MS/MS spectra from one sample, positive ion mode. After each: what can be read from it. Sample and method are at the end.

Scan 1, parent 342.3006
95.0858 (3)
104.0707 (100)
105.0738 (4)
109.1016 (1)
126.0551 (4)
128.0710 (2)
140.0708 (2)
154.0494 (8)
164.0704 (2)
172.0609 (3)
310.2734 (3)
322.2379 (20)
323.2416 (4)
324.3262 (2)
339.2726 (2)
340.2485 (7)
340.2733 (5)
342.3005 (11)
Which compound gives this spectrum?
C20H40NO3+; most likely C20H39NO3 as [M+H]+. No structure assigned. Likely class: Carboxylic acids and derivatives. (p = 0.97). RT = 15.4 min.
Peak formulas, by exact mass: m/z 104.0707 C4H10NO2+; m/z 342.3005 C20H40NO3+ precursor

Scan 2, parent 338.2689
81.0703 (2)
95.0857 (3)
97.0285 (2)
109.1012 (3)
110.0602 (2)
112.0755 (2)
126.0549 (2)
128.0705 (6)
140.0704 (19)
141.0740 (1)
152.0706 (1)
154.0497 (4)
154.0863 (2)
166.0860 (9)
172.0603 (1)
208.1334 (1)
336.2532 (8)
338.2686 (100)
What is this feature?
The ion is C20H36NO3+. (p = 1.00). RT = 15.4 min.
Peak formulas, by exact mass: m/z 81.0703 C6H9+; m/z 95.0857 C7H11+; m/z 97.0285 C5H5O2+; m/z 109.1012 C8H13+; m/z 110.0602 C6H8NO+; m/z 112.0755 C6H10NO+; m/z 128.0705 C6H10NO2+; m/z 140.0704 C7H10NO2+; m/z 152.0706 C8H10NO2+; m/z 154.0497 C7H8NO3+; m/z 154.0863 C8H12NO2+; m/z 166.0860 C9H12NO2+; m/z 208.1334 C12H18NO2+; m/z 338.2686 C20H36NO3+ precursor

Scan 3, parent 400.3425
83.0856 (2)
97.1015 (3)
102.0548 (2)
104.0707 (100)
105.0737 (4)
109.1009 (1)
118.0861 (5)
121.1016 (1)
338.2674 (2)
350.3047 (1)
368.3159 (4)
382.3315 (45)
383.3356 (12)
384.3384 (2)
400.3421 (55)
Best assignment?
The ion is C23H46NO4+. (p = 1.00). RT = 15.5 min.
Peak formulas, by exact mass: m/z 104.0707 C4H10NO2+; m/z 118.0861 C5H12NO2+; m/z 382.3315 C23H44NO3+ loss of H2O; m/z 400.3421 C23H46NO4+ precursor

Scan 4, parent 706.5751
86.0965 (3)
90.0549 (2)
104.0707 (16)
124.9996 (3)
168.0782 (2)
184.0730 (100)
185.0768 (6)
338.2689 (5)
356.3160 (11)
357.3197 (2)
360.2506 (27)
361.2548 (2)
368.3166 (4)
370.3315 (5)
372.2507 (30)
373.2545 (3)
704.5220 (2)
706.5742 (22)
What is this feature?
Level 3: PC O-31:0 | C39H80NO7P | [M+H]+. Sum composition; the individual chains are not resolved. RT = 15.8 min.
Peak formulas, by exact mass: m/z 104.0707 C4H10NO2+; m/z 184.0730 C5H15NO4P+; m/z 338.2689 C20H36NO3+; m/z 356.3160 C21H42NO3+; m/z 360.2506 C22H34NO3+; m/z 370.3315 C22H44NO3+; m/z 706.5742 C39H81NO7P+ precursor

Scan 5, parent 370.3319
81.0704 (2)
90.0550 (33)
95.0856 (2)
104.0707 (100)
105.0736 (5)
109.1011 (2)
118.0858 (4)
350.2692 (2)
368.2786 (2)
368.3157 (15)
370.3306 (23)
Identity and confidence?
C22H44NO3+; most likely C22H43NO3 as [M+H]+. No structure assigned. (p = 0.99). RT = 15.8 min.
Peak formulas, by exact mass: m/z 90.0550 C3H8NO2+; m/z 104.0707 C4H10NO2+; m/z 370.3306 C22H44NO3+ precursor

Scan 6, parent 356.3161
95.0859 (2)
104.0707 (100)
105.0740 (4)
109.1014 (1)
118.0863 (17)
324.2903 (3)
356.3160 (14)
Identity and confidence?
C21H42NO3+; most likely C21H41NO3 as [M+H]+. No structure assigned. Likely class: Carboxylic acids and derivatives. (p = 0.97). RT = 15.9 min.
Peak formulas, by exact mass: m/z 104.0707 C4H10NO2+; m/z 118.0863 C5H12NO2+; m/z 356.3160 C21H42NO3+ precursor

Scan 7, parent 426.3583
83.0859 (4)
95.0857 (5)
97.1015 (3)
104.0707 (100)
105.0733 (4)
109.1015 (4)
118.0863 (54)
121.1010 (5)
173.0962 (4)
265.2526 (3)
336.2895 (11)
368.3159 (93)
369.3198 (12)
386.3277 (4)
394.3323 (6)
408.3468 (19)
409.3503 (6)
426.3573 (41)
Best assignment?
The ion is C25H48NO4+. (p = 0.98). RT = 15.9 min.
Peak formulas, by exact mass: m/z 83.0859 C6H11+; m/z 95.0857 C7H11+; m/z 104.0707 C4H10NO2+; m/z 109.1015 C8H13+; m/z 118.0863 C5H12NO2+; m/z 121.1010 C9H13+; m/z 336.2895 C21H38NO2+ loss of C4H10O2; m/z 368.3159 C22H42NO3+ loss of C3H6O; m/z 386.3277 C22H44NO4+ loss of C3H4; m/z 394.3323 C24H44NO3+ loss of CH4O; m/z 408.3468 C25H46NO3+ loss of H2O; m/z 426.3573 C25H48NO4+ precursor

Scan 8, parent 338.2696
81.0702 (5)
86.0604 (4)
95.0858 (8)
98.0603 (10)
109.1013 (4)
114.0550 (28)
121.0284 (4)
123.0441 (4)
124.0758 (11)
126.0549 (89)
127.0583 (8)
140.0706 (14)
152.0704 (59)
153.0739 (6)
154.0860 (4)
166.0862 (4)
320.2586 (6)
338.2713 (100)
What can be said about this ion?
Level 2: C20H35NO3 | [M+H]+ | CCCCCCCCCCCCCC(=O)c1c(O)c(C)n(C)c1O Chain, branch and double-bond positions are not determined. RT = 16.0 min.
Peak formulas, by exact mass: m/z 81.0702 C6H9+; m/z 86.0604 C4H8NO+; m/z 95.0858 C7H11+; m/z 98.0603 C5H8NO+; m/z 109.1013 C8H13+; m/z 114.0550 C5H8NO2+; m/z 121.0284 C7H5O2+; m/z 123.0441 C7H7O2+; m/z 124.0758 C7H10NO+; m/z 140.0706 C7H10NO2+; m/z 152.0704 C8H10NO2+; m/z 154.0860 C8H12NO2+; m/z 166.0862 C9H12NO2+; m/z 320.2586 C20H34NO2+ loss of H2O; m/z 338.2713 C20H36NO3+ precursor

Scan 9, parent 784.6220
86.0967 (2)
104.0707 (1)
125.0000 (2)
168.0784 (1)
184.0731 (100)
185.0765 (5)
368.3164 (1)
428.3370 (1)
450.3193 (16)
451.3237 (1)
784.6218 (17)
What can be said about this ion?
The ion is C45H87NO7P+. Likely class: Glycerophospholipids. (p = 0.94). RT = 16.0 min.
Peak formulas, by exact mass: m/z 184.0731 C5H15NO4P+; m/z 784.6218 C45H87NO7P+ precursor

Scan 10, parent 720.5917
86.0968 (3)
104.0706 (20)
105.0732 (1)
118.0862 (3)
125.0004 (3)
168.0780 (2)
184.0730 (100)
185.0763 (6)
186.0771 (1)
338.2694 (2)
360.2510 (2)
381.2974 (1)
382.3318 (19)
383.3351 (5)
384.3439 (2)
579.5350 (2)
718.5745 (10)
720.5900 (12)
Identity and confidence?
Level 3: PC O-32:0 | C40H82NO7P | [M+H]+. Only the total of carbons and double bonds is known. RT = 16.1 min.
Peak formulas, by exact mass: m/z 104.0706 C4H10NO2+; m/z 184.0730 C5H15NO4P+; m/z 382.3318 C23H44NO3+; m/z 720.5900 C40H83NO7P+ precursor

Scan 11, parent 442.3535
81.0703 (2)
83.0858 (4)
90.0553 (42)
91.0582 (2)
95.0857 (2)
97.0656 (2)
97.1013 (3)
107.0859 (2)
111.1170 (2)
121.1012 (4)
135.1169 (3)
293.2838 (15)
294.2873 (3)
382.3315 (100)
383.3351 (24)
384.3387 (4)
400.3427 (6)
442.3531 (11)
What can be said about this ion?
C25H48NO5+; most likely C25H47NO5 as [M+H]+. No structure assigned. Likely class: Carboxylic acids and derivatives. (p = 0.99). RT = 16.2 min.
Ranked candidates for C25H47NO5 [M+H]+: 0.16 CCCCCCCCCCCCCCCCCC(CC(=O)NC(C)C(=O)O)OC(C)=O (in silico); 0.84 something else
Peak formulas, by exact mass: m/z 90.0553 C3H8NO2+; m/z 293.2838 C20H37O+; m/z 382.3315 C23H44NO3+ loss of C2H4O2; m/z 400.3427 C23H46NO4+ loss of C2H2O; m/z 442.3531 C25H48NO5+ precursor

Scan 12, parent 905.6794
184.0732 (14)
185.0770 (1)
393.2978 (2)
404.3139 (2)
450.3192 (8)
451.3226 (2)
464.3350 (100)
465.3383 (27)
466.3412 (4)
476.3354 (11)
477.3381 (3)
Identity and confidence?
C50H94N2NaO10+; most likely C25H47NO5 as [2M+Na]+. No structure assigned. Likely class: Carboxylic acids and derivatives. This ion alone may not settle the call. (p = 0.92). RT = 16.2 min.
Peak formulas, by exact mass: m/z 184.0732 C10H11NNaO+

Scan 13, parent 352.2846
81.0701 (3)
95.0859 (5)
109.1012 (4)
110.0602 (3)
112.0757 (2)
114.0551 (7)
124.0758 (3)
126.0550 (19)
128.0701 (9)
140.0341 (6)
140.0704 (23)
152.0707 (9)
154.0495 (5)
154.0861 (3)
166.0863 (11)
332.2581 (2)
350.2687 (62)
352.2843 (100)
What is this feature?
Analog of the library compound (CCCCCCCCCCCCCCCC(=O)c1c(O)c(C)n(C)c1O); mass difference -14.0157, -CH2. That gives C21H37NO3 ([M+H]+). The formula is firmer than the structure. RT = 16.3 min.
Peak formulas, by exact mass: m/z 81.0701 C6H9+; m/z 95.0859 C7H11+; m/z 109.1012 C8H13+; m/z 110.0602 C6H8NO+; m/z 112.0757 C6H10NO+; m/z 114.0551 C5H8NO2+; m/z 124.0758 C7H10NO+; m/z 128.0701 C6H10NO2+; m/z 140.0704 C7H10NO2+; m/z 152.0707 C8H10NO2+; m/z 154.0861 C8H12NO2+; m/z 166.0863 C9H12NO2+; m/z 352.2843 C21H38NO3+ precursor

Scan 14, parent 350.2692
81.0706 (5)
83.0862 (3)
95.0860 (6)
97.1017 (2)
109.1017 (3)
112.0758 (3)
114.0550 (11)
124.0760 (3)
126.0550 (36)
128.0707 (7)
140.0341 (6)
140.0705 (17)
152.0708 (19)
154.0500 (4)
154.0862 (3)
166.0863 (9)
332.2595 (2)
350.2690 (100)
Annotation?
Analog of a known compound (CCCCCCCCCCCCCCCC(=O)c1c(O)c(C)n(C)c1O); mass difference -16.0313, -CH4. So [M+H]+ of C21H35NO3. The link is tentative. RT = 16.3 min.
Peak formulas, by exact mass: m/z 81.0706 C6H9+; m/z 83.0862 C6H11+; m/z 95.0860 C7H11+; m/z 97.1017 C7H13+; m/z 109.1017 C8H13+; m/z 112.0758 C6H10NO+; m/z 114.0550 C5H8NO2+; m/z 124.0760 C7H10NO+; m/z 128.0707 C6H10NO2+; m/z 140.0705 C7H10NO2+; m/z 152.0708 C8H10NO2+; m/z 154.0862 C8H12NO2+; m/z 166.0863 C9H12NO2+; m/z 332.2595 C21H34NO2+ loss of H2O; m/z 350.2690 C21H36NO3+ precursor

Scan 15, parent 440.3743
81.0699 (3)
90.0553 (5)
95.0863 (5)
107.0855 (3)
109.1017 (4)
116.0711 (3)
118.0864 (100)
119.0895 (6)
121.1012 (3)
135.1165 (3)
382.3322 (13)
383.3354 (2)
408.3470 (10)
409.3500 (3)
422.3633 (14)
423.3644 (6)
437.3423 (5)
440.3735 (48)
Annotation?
Tentative composition C26H50NO4+. Likely class: Carboxylic acids and derivatives. (p = 0.84). RT = 16.4 min.
Peak formulas, by exact mass: m/z 90.0553 C3H8NO2+; m/z 95.0863 C7H11+; m/z 118.0864 C5H12NO2+; m/z 382.3322 C23H44NO3+ loss of C3H6O; m/z 408.3470 C25H46NO3+ loss of CH4O; m/z 422.3633 C26H48NO3+ loss of H2O; m/z 440.3735 C26H50NO4+ precursor

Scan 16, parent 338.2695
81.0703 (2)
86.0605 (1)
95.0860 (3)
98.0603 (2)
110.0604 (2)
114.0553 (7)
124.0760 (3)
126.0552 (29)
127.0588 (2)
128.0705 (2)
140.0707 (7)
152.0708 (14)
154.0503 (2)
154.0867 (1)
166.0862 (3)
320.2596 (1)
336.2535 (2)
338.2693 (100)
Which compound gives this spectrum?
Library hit: CCCCCCCCCCCCCC(=O)c1c(O)c(C)n(C)c1O; C20H35NO3; [M+H]+. Chain isomers are possible. RT = 16.5 min.
Peak formulas, by exact mass: m/z 81.0703 C6H9+; m/z 86.0605 C4H8NO+; m/z 95.0860 C7H11+; m/z 98.0603 C5H8NO+; m/z 110.0604 C6H8NO+; m/z 114.0553 C5H8NO2+; m/z 124.0760 C7H10NO+; m/z 128.0705 C6H10NO2+; m/z 140.0707 C7H10NO2+; m/z 152.0708 C8H10NO2+; m/z 154.0503 C7H8NO3+; m/z 154.0867 C8H12NO2+; m/z 166.0862 C9H12NO2+; m/z 320.2596 C20H34NO2+ loss of H2O; m/z 338.2693 C20H36NO3+ precursor

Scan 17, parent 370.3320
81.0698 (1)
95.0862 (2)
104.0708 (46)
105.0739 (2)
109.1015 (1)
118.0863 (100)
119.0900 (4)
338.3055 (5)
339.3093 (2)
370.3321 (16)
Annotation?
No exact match. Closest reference: FA 18:1 amide of valine ([M+H]+ 382.3316), shifted by -12.0000 (-C). So [M+H]+ of C22H43NO3. The link is tentative. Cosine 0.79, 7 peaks. RT = 16.5 min.
Peak formulas, by exact mass: m/z 81.0698 C6H9+; m/z 95.0862 C7H11+; m/z 104.0708 C4H10NO2+; m/z 109.1015 C8H13+; m/z 118.0863 C5H12NO2+; m/z 370.3321 C22H44NO3+ precursor

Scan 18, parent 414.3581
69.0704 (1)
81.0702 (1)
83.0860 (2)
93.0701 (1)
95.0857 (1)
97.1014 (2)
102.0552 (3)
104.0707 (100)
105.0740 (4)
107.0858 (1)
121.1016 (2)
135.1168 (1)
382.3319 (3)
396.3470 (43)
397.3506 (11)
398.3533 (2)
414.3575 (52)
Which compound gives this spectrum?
The ion is C24H48NO4+. Likely class: Carboxylic acids and derivatives. (p = 1.00). RT = 16.5 min.
Peak formulas, by exact mass: m/z 104.0707 C4H10NO2+; m/z 396.3470 C24H46NO3+ loss of H2O; m/z 414.3575 C24H48NO4+ precursor

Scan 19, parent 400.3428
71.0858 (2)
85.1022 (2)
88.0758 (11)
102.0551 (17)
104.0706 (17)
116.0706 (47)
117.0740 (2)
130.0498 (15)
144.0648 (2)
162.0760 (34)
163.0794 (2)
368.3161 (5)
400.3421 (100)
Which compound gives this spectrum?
The ion is C23H46NO4+. Likely class: Carboxylic acids and derivatives. (p = 0.99). RT = 16.5 min.
Peak formulas, by exact mass: m/z 88.0758 C4H10NO+; m/z 102.0551 C4H8NO2+; m/z 104.0706 C4H10NO2+; m/z 116.0706 C5H10NO2+; m/z 130.0498 C5H8NO3+; m/z 162.0760 C6H12NO4+; m/z 368.3161 C22H42NO3+ loss of CH4O; m/z 400.3421 C23H46NO4+ precursor

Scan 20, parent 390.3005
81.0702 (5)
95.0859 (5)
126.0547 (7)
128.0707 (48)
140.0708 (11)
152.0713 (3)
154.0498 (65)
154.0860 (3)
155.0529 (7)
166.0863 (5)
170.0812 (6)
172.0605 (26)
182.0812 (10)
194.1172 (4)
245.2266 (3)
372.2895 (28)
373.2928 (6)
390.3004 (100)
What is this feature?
The ion is C24H40NO3+. (p = 0.99). RT = 16.6 min.
Peak formulas, by exact mass: m/z 81.0702 C6H9+; m/z 95.0859 C7H11+; m/z 128.0707 C6H10NO2+; m/z 140.0708 C7H10NO2+; m/z 152.0713 C8H10NO2+; m/z 154.0498 C7H8NO3+; m/z 154.0860 C8H12NO2+; m/z 166.0863 C9H12NO2+; m/z 170.0812 C8H12NO3+; m/z 182.0812 C9H12NO3+; m/z 194.1172 C11H16NO2+; m/z 245.2266 C18H29+; m/z 372.2895 C24H38NO2+ loss of H2O; m/z 390.3004 C24H40NO3+ precursor

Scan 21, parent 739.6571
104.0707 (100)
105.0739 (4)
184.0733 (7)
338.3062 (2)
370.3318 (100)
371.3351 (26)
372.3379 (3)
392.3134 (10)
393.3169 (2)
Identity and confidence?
The ion is C44H87N2O6+. (p = 0.97). RT = 16.7 min.
Peak formulas, by exact mass: m/z 104.0707 C4H10NO2+; m/z 370.3318 C22H44NO3+; m/z 392.3134 C24H42NO3+

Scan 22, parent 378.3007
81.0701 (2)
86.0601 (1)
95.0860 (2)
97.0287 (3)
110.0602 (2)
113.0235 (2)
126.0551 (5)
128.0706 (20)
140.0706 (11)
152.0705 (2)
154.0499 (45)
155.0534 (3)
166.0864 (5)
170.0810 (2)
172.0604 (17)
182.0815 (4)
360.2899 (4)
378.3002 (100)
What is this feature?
The ion is C23H40NO3+. Likely class: Pyrrolidines. (p = 0.99). RT = 16.7 min.
Peak formulas, by exact mass: m/z 95.0860 C7H11+; m/z 97.0287 C5H5O2+; m/z 110.0602 C6H8NO+; m/z 113.0235 C5H5O3+; m/z 128.0706 C6H10NO2+; m/z 140.0706 C7H10NO2+; m/z 154.0499 C7H8NO3+; m/z 166.0864 C9H12NO2+; m/z 170.0810 C8H12NO3+; m/z 182.0815 C9H12NO3+; m/z 360.2899 C23H38NO2+ loss of H2O; m/z 378.3002 C23H40NO3+ precursor

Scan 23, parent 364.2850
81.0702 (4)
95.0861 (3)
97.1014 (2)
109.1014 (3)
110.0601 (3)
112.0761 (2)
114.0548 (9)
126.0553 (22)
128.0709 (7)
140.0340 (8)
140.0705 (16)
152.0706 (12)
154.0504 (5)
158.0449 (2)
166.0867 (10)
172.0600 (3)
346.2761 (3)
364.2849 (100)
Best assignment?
C22H38NO3+; most likely C22H37NO3 as [M+H]+. No structure assigned. (p = 0.78). RT = 16.9 min.
Peak formulas, by exact mass: m/z 81.0702 C6H9+; m/z 95.0861 C7H11+; m/z 97.1014 C7H13+; m/z 109.1014 C8H13+; m/z 110.0601 C6H8NO+; m/z 112.0761 C6H10NO+; m/z 114.0548 C5H8NO2+; m/z 128.0709 C6H10NO2+; m/z 140.0340 C6H6NO3+; m/z 140.0705 C7H10NO2+; m/z 152.0706 C8H10NO2+; m/z 154.0504 C7H8NO3+; m/z 166.0867 C9H12NO2+; m/z 346.2761 C22H36NO2+ loss of H2O; m/z 364.2849 C22H38NO3+ precursor

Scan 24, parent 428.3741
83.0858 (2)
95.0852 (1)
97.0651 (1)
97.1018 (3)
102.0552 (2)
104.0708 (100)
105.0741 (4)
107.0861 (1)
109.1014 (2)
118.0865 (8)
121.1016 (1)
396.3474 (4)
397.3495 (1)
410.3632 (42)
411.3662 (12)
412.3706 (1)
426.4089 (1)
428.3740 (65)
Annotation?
The ion is C25H50NO4+. (p = 1.00). RT = 16.9 min.
Peak formulas, by exact mass: m/z 104.0708 C4H10NO2+; m/z 118.0865 C5H12NO2+; m/z 396.3474 C24H46NO3+ loss of CH4O; m/z 410.3632 C25H48NO3+ loss of H2O; m/z 428.3740 C25H50NO4+ precursor

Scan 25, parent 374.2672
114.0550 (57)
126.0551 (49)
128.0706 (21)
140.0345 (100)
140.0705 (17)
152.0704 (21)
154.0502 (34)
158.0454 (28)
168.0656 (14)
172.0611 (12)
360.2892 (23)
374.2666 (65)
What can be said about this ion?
C21H37NNaO3+; most likely C21H37NO3 as [M+Na]+. No structure assigned. This ion alone may not settle the call. (p = 0.93). RT = 16.9 min.
Peak formulas, by exact mass: m/z 114.0550 C5H8NO2+; m/z 128.0706 C6H10NO2+; m/z 140.0345 C6H6NO3+; m/z 140.0705 C7H10NO2+; m/z 152.0704 C8H10NO2+; m/z 154.0502 C7H8NO3+; m/z 168.0656 C8H10NO3+; m/z 374.2666 C21H37NNaO3+ precursor

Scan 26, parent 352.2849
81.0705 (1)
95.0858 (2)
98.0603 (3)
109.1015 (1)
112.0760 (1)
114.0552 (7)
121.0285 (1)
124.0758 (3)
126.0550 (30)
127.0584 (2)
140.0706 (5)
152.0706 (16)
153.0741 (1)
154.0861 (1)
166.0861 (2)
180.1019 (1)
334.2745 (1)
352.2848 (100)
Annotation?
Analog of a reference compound (CCCCCCCCCCCCCC(=O)c1c(O)c(C)n(C)c1O); mass difference +14.0157, +CH2. Ion C21H38NO3+, neutral C21H37NO3. Likely change: one more CH2 (methylated form or homolog). RT = 17.0 min.
Peak formulas, by exact mass: m/z 81.0705 C6H9+; m/z 95.0858 C7H11+; m/z 98.0603 C5H8NO+; m/z 109.1015 C8H13+; m/z 112.0760 C6H10NO+; m/z 114.0552 C5H8NO2+; m/z 121.0285 C7H5O2+; m/z 124.0758 C7H10NO+; m/z 140.0706 C7H10NO2+; m/z 152.0706 C8H10NO2+; m/z 154.0861 C8H12NO2+; m/z 166.0861 C9H12NO2+; m/z 180.1019 C10H14NO2+; m/z 334.2745 C21H36NO2+ loss of H2O; m/z 352.2848 C21H38NO3+ precursor

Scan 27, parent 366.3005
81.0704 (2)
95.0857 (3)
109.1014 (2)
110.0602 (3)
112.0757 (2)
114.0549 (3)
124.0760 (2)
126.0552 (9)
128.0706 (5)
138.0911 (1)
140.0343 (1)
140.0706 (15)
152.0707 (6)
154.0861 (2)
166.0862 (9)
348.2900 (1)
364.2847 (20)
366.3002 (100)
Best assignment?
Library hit: CCCCCCCCCCCCCCCC(=O)c1c(O)c(C)n(C)c1O; C22H39NO3; [M+H]+. Branching and double-bond position are not determined by this spectrum. RT = 17.0 min.
Peak formulas, by exact mass: m/z 81.0704 C6H9+; m/z 95.0857 C7H11+; m/z 109.1014 C8H13+; m/z 110.0602 C6H8NO+; m/z 112.0757 C6H10NO+; m/z 114.0549 C5H8NO2+; m/z 124.0760 C7H10NO+; m/z 128.0706 C6H10NO2+; m/z 138.0911 C8H12NO+; m/z 140.0706 C7H10NO2+; m/z 152.0707 C8H10NO2+; m/z 154.0861 C8H12NO2+; m/z 166.0862 C9H12NO2+; m/z 348.2900 C22H38NO2+ loss of H2O; m/z 366.3002 C22H40NO3+ precursor

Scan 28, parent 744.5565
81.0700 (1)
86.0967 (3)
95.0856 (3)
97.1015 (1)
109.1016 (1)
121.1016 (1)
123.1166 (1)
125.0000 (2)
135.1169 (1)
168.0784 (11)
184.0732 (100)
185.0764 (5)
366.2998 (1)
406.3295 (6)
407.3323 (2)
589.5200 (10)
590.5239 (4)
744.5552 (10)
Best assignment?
The ion is C41H79NO8P+. Likely class: Glycerophospholipids. (p = 1.00). RT = 17.0 min.
Peak formulas, by exact mass: m/z 168.0784 C5H15NO3P+; m/z 184.0732 C5H15NO4P+; m/z 406.3295 C25H44NO3+; m/z 589.5200 C38H69O4+; m/z 744.5552 C41H79NO8P+ precursor

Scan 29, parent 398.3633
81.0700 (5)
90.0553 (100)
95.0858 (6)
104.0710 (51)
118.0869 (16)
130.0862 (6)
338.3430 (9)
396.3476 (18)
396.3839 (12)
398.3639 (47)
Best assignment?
C24H48NO3+; most likely C24H47NO3 as [M+H]+. No structure assigned. Likely class: Carboxylic acids and derivatives. (p = 0.98). RT = 17.0 min.
Peak formulas, by exact mass: m/z 81.0700 C6H9+; m/z 90.0553 C3H8NO2+; m/z 95.0858 C7H11+; m/z 104.0710 C4H10NO2+; m/z 118.0869 C5H12NO2+; m/z 130.0862 C6H12NO2+; m/z 338.3430 C22H44NO+ loss of C2H4O2; m/z 398.3639 C24H48NO3+ precursor

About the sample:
Organism: Melophlus (sponge)
Setting: Guam
Extract: dichloromethane-methanol (1:1)
Method: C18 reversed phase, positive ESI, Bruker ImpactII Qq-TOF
Material: frozen sponge tissue
Data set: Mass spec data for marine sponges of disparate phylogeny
Tags: Marine sponge, Natural products
